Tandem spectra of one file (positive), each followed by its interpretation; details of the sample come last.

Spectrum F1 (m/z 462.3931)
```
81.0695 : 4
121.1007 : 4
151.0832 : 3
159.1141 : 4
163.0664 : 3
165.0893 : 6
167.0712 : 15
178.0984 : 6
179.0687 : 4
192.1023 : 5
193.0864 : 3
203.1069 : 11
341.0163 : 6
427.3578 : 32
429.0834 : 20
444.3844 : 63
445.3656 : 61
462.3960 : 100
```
The ion is C29H52NO3+. Estimated probability 0.98. tR 315 s.
Peak assignments: m/z 81.0695 C6H9+; m/z 121.1007 C9H13+; m/z 179.0687 C10H11O3+; m/z 192.1023 C11H14NO2+; m/z 193.0864 C11H13O3+; m/z 203.1069 C13H15O2+; m/z 427.3578 C29H47O2+ (H2O + NH3 lost); m/z 444.3844 C29H50NO2+ (H2O lost); m/z 445.3656 C29H49O3+ (NH3 lost); m/z 462.3960 C29H52NO3+ (precursor)

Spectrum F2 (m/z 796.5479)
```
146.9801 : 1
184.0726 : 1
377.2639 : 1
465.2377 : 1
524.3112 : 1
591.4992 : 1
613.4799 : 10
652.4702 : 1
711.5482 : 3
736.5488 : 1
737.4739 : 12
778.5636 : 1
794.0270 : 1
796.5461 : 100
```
Lipid PC 34:2;O (C42H80NO9P, [M+Na]+); chains and positions are not fixed. Estimated probability 0.95. tR 335 s.
Peak assignments: m/z 377.2639 C21H38NaO4+; m/z 465.2377 C23H39NaO6P+; m/z 524.3112 C26H48NNaO6P+; m/z 737.4739 C39H71NaO9P+ (C3H9N lost); m/z 796.5461 C42H80NNaO9P+ (precursor)

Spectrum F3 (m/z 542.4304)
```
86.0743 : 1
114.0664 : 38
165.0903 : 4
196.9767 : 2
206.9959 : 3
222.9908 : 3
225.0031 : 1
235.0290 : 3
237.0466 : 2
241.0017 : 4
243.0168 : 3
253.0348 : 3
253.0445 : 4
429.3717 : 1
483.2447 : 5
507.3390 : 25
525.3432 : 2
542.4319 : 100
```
No confident match or formula. tR 326 s.

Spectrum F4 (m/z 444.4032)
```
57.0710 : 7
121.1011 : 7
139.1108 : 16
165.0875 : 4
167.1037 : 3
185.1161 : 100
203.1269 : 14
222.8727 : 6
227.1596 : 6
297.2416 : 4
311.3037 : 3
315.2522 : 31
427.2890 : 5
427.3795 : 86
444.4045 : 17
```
Likely formula C26H50O4 ([M+NH4]+, ion C26H54NO4+). Class: Fatty Acyls. Estimated probability 0.99. tR 336 s.
Peak assignments: m/z 121.1011 C9H13+; m/z 139.1108 C9H15O+; m/z 185.1161 C10H17O3+; m/z 203.1269 C10H19O4+; m/z 315.2522 C18H35O4+; m/z 427.3795 C26H51O4+ (NH3 lost); m/z 444.4045 C26H54NO4+ (precursor)
Candidates for C26H50O4 [M+NH4]+, with the chance of each: Dioctyl sebacate, CCCCCCCCOC(=O)CCCCCCCCC(=O)OCCCCCCCC (30%); bis (2ethylhexyl) sebacate, CCCCC(CC)COC(=O)CCCCCCCCC(=O)OCC(CC)CCCC (9%); bis(6-methylheptyl) decanedioate, CC(C)CCCCCOC(=O)CCCCCCCCC(=O)OCCCCCC(C)C (7%); something else (54%)

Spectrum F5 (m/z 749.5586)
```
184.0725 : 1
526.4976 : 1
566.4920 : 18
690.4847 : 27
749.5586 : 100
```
Likely formula C41H79N2O6P ([M+Na]+, ion C41H79N2NaO6P+). Class: Sphingolipids. Estimated probability 0.99. tR 338 s.
Peak assignments: m/z 690.4847 C38H70NNaO6P+ (C3H9N lost); m/z 749.5586 C41H79N2NaO6P+ (precursor)

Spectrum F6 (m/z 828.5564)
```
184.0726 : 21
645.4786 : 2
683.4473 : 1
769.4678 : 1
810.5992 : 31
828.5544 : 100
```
Level 3: PC 40:9 | C48H78NO8P | [M+H]+. tR 325 s.
Peak assignments: m/z 184.0726 C5H15NO4P+; m/z 828.5544 C48H79NO8P+ (precursor)

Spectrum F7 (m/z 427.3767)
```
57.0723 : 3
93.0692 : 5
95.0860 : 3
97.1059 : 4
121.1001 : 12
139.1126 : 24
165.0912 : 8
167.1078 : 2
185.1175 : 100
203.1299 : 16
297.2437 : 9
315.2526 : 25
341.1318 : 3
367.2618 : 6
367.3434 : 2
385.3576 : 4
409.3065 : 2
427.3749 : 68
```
Likely formula C26H50O4 ([M+H]+, ion C26H51O4+). Class: Fatty Acyls. Estimated probability 0.98. tR 331 s.
Peak assignments: m/z 93.0692 C7H9+; m/z 121.1001 C9H13+; m/z 165.0912 C10H13O2+; m/z 185.1175 C10H17O3+; m/z 297.2437 C18H33O3+; m/z 315.2526 C18H35O4+; m/z 427.3749 C26H51O4+ (precursor)
Candidates for C26H50O4 [M+H]+, with the chance of each: Dioctyl sebacate, CCCCCCCCOC(=O)CCCCCCCCC(=O)OCCCCCCCC (30%); bis (2ethylhexyl) sebacate, CCCCC(CC)COC(=O)CCCCCCCCC(=O)OCC(CC)CCCC (14%); bis(6-methylheptyl) decanedioate, CC(C)CCCCCOC(=O)CCCCCCCCC(=O)OCCCCCC(C)C (4%); something else (52%)

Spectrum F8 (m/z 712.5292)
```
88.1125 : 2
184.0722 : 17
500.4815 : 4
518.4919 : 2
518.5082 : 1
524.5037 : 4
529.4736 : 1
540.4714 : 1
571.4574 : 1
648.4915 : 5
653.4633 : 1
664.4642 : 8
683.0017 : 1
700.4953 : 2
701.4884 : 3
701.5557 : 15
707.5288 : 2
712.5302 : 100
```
Lipid: PC O-32:4 (C40H74NO7P, [M+H]+). Sum composition; the individual chains are not resolved. tR 317 s.
Peak assignments: m/z 88.1125 C5H14N+; m/z 184.0722 C5H15NO4P+; m/z 500.4815 C34H62NO+; m/z 518.4919 C34H64NO2+; m/z 524.5037 C33H66NO3+; m/z 648.4915 C35H71NO7P+ (C5H4 lost); m/z 664.4642 C38H67NO6P+ (C2H8O lost); m/z 712.5302 C40H75NO7P+ (precursor)

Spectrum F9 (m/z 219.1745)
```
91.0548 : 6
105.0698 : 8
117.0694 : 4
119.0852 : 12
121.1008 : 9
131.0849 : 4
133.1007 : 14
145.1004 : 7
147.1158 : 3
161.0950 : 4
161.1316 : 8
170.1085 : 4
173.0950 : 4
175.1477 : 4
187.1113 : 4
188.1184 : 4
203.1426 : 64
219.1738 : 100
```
The ion is C15H23O+. Estimated probability 1.00. tR 339 s.
Peak assignments: m/z 91.0548 C7H7+; m/z 105.0698 C8H9+; m/z 117.0694 C9H9+; m/z 119.0852 C9H11+; m/z 121.1008 C9H13+ (C6H10O lost); m/z 131.0849 C10H11+ (C5H12O lost); m/z 133.1007 C10H13+ (C5H10O lost); m/z 145.1004 C11H13+ (C4H10O lost); m/z 147.1158 C11H15+ (C4H8O lost); m/z 161.0950 C11H13O+ (C4H10 lost); m/z 161.1316 C12H17+ (C3H6O lost); m/z 175.1477 C13H19+ (C2H4O lost); m/z 203.1426 C14H19O+ (CH4 lost); m/z 219.1738 C15H23O+ (precursor)

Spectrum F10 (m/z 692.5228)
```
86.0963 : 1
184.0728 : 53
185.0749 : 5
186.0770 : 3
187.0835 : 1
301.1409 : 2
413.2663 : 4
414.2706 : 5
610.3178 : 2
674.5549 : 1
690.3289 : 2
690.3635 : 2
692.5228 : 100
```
PC 29:0, C37H74NO8P, [M+H]+; phosphatidylcholine by its class-specific fragments. Sum composition; the individual chains are not resolved. tR 336 s.
Peak assignments: m/z 184.0728 C5H15NO4P+; m/z 413.2663 C19H42O7P+; m/z 692.5228 C37H75NO8P+ (precursor)

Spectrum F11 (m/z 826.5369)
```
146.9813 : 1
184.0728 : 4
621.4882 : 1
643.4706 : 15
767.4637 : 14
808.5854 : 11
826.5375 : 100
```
Likely formula C46H78NO8P ([M+Na]+, ion C46H78NNaO8P+). Class: Glycerophospholipids. Estimated probability 0.99. tR 333 s.
Peak assignments: m/z 146.9813 C2H5NaO4P+; m/z 621.4882 C41H65O4+; m/z 767.4637 C43H69NaO8P+ (C3H9N lost); m/z 826.5375 C46H78NNaO8P+ (precursor)

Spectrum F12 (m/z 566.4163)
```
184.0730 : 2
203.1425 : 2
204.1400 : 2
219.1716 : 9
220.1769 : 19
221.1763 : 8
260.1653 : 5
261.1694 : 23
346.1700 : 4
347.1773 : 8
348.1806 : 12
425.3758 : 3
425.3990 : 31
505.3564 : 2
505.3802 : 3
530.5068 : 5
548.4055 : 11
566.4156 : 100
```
The ion is best explained as C29H61NO7P+. tR 315 s.
Peak assignments: m/z 184.0730 C5H15NO4P+; m/z 203.1425 C14H19O+; m/z 221.1763 C14H23NO+•; m/z 260.1653 C16H22NO2+; m/z 425.3990 C27H53O3+; m/z 548.4055 C29H59NO6P+ (H2O lost); m/z 566.4156 C29H61NO7P+ (precursor)

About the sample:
Sample: run type: pooled QC; method: QTOF positive mode
Title: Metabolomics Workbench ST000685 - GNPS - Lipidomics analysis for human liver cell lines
